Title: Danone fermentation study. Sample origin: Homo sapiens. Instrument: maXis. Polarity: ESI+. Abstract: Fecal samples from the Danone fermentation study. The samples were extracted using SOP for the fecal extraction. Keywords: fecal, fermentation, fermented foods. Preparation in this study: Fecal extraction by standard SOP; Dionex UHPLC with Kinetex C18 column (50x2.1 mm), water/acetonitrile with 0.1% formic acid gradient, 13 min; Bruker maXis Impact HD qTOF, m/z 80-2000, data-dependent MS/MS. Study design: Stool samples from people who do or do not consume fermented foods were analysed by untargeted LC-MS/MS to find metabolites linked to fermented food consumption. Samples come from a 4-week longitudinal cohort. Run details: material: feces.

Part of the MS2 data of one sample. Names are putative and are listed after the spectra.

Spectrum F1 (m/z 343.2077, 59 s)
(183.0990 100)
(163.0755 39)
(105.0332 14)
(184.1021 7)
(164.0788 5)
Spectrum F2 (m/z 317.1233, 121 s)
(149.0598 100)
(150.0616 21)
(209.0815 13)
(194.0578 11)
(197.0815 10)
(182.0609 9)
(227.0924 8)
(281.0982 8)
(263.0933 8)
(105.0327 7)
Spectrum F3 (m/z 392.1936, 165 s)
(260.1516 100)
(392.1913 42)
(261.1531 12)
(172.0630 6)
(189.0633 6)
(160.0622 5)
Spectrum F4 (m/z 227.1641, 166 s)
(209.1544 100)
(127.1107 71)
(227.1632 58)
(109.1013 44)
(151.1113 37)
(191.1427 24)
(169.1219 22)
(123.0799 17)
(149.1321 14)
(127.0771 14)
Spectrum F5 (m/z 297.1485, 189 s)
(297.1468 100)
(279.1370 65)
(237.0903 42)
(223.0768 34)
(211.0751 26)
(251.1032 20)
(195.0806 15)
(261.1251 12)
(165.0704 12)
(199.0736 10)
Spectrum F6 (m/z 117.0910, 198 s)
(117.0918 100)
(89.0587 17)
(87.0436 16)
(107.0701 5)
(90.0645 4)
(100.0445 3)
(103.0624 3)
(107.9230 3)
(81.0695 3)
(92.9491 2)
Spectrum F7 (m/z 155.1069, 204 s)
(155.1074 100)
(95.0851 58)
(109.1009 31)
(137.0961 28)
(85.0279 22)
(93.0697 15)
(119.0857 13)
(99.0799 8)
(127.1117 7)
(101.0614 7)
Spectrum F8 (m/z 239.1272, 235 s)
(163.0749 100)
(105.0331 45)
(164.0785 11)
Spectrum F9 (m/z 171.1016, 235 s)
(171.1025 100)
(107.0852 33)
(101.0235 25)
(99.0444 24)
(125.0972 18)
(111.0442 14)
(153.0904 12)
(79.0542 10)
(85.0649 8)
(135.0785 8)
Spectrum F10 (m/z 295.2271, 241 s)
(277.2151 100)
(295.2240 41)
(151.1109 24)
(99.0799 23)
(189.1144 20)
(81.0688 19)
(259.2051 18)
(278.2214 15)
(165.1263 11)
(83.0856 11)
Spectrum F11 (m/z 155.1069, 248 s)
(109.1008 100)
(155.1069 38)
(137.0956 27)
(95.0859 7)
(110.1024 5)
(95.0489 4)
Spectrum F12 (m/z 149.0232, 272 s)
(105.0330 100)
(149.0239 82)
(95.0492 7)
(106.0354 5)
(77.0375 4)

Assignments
F1 (343.2077): The ion is C16H32NaO6+.
Peak assignments: 183.0990 C8H16NaO3+ (C8H16O3 lost) | 163.0755 C10H11O2+ (C6H21NaO4 lost) | 105.0332 C7H5O+
F2 (317.1233): The ion is C14H21O8+. May be an in-source fragment.
Peak assignments: 227.0924 C11H15O5+ (C3H6O3 lost) | 209.0815 C11H13O4+ (C3H8O4 lost) | 197.0815 C10H13O4+ (C4H8O4 lost) | 194.0578 C10H10O4+• | 149.0598 C9H9O2+ (C5H12O6 lost) | 105.0327 C7H5O+
F3 (392.1936): C18H26N5O5+; most likely C18H25N5O5 as [M+H]+. No structure assigned. Class: Purine nucleosides.
Structure candidates for C18H25N5O5 [M+H]+, most likely first: CCCCCC(O)c1cnc2c3ncn(C4OC(CO)C(O)C4O)c3ncn12 (in silico), p=0.19 | CCCCCC(O)C#Cc1nc(N)c2ncn(C3OC(CO)C(O)C3O)c2n1, p=0.12 | none of these, p=0.69
Peak assignments: 392.1913 C18H26N5O5+ precursor | 160.0622 C7H6N5+
F4 (227.1641): The ion is C13H23O3+.
Peak assignments: 227.1632 C13H23O3+ precursor | 209.1544 C13H21O2+ (H2O lost) | 191.1427 C13H19O+ (2 H2O lost) | 169.1219 C10H17O2+ (C3H6O lost) | 151.1113 C10H15O+ (C3H8O2 lost) | 149.1321 C11H17+ (C2H6O3 lost) | 127.1107 C8H15O+ (C5H8O2 lost) | 123.0799 C8H11O+ (C5H12O2 lost) | 109.1013 C8H13+ (C5H10O3 lost)
F5 (297.1485): C19H21O3+; most likely C19H20O3 as [M+H]+. No structure assigned.
Peak assignments: 297.1468 C19H21O3+ precursor | 279.1370 C19H19O2+ (H2O lost) | 237.0903 C16H13O2+ (C3H8O lost) | 211.0751 C14H11O2+ (C5H10O lost) | 195.0806 C14H11O+ (C5H10O2 lost) | 165.0704 C13H9+ (C6H12O3 lost)
F6 (117.0910): C6H13O2+; most likely C6H12O2 as [M+H]+. No structure assigned.
Structure candidates for C6H12O2 [M+H]+, most likely first: hexanoate, CCCCCC(=O)O, p=0.15 | 4-Methylvaleric acid, CC(C)CCC(=O)O, p=0.07 | 2-Methylvaleric Acid, CCCC(C)C(=O)O, p=0.05 | Butyl acetate, CCCCOC(C)=O, p=0.05 | ethyl butanoate, CCCC(=O)OCC, p=0.05 | none of these, p=0.63
Peak assignments: 117.0918 C6H13O2+ precursor | 89.0587 C4H9O2+ (C2H4 lost) | 87.0436 C4H7O2+ (C2H6 lost) | 81.0695 C6H9+ (2 H2O lost)
F7 (155.1069): The ion is C9H15O2+.
Peak assignments: 155.1074 C9H15O2+ precursor | 137.0961 C9H13O+ (H2O lost) | 127.1117 C8H15O+ (CO lost) | 119.0857 C9H11+ (2 H2O lost) | 109.1009 C8H13+ (CH2O2 lost) | 99.0799 C6H11O+ (C3H4O lost) | 95.0851 C7H11+ (C2H4O2 lost) | 93.0697 C7H9+ (C2H6O2 lost) | 85.0279 C4H5O2+ (C5H10 lost)
F8 (239.1272): C13H19O4+; most likely C13H18O4 as [M+H]+. No structure assigned. Class: Benzene and substituted derivatives.
Structure candidates for C13H18O4 [M+H]+, most likely first: 1-(2-hydroxypropoxy)propan-2-yl benzoate, CC(O)COCC(C)OC(=O)c1ccccc1, p=0.30 | 3-(3-hydroxypropoxy)propyl benzoate, O=C(OCCCOCCCO)c1ccccc1, p=0.12 | 2-(2-hydroxypropoxy)propyl benzoate, CC(O)COC(C)COC(=O)c1ccccc1, p=0.06 | 1-(1-hydroxypropan-2-yloxy)propan-2-yl benzoate, CC(CO)OCC(C)OC(=O)c1ccccc1, p=0.06 | 2-(1-hydroxypropan-2-yloxy)propyl benzoate, CC(CO)OC(C)COC(=O)c1ccccc1, p=0.03 | none of these, p=0.43
Peak assignments: 163.0749 C10H11O2+ (C3H8O2 lost) | 105.0331 C7H5O+ (C6H14O3 lost)
F9 (171.1016): C9H15O3+; most likely C9H14O3 as [M+H]+. No structure assigned.
Peak assignments: 171.1025 C9H15O3+ precursor | 153.0904 C9H13O2+ (H2O lost) | 111.0442 C6H7O2+ (C3H8O lost) | 107.0852 C8H11+ (CH2O2 + H2O lost) | 101.0235 C4H5O3+ (C5H10 lost) | 99.0444 C5H7O2+ (C4H8O lost) | 85.0649 C5H9O+ (C4H6O2 lost) | 79.0542 C6H7+ (C3H8O3 lost)
F10 (295.2271): The ion is C18H31O3+.
Peak assignments: 295.2240 C18H31O3+ precursor | 277.2151 C18H29O2+ (H2O lost) | 259.2051 C18H27O+ (2 H2O lost) | 165.1263 C11H17O+ (C7H14O2 lost) | 151.1109 C10H15O+ (C8H16O2 lost) | 99.0799 C6H11O+ (C12H20O2 lost) | 83.0856 C6H11+ | 81.0688 C6H9+
F11 (155.1069): C9H15O2+; most likely C9H14O2 as [M+H]+. No structure assigned.
Structure candidates for C9H14O2 [M+H]+, most likely first: 2-nonen-4-olide, CCCCCC1C=CC(=O)O1, p=0.43 | 2-butan-2-yl-2,3-dihydropyran-6-one, CCC(C)C1CC=CC(=O)O1, p=0.05 | 2-butyl-3-methyl-2H-furan-5-one, CCCCC1OC(=O)C=C1C, p=0.03 | none of these, p=0.49
Peak assignments: 155.1069 C9H15O2+ precursor | 137.0956 C9H13O+ (H2O lost) | 109.1008 C8H13+ (CH2O2 lost) | 95.0859 C7H11+ (C2H4O2 lost) | 95.0489 C6H7O+ (C3H8O lost)
F12 (149.0232): The ion is C8H5O3+.
Peak assignments: 149.0239 C8H5O3+ precursor | 105.0330 C7H5O+ (CO2 lost) | 77.0375 C6H5+ (C2O3 lost)
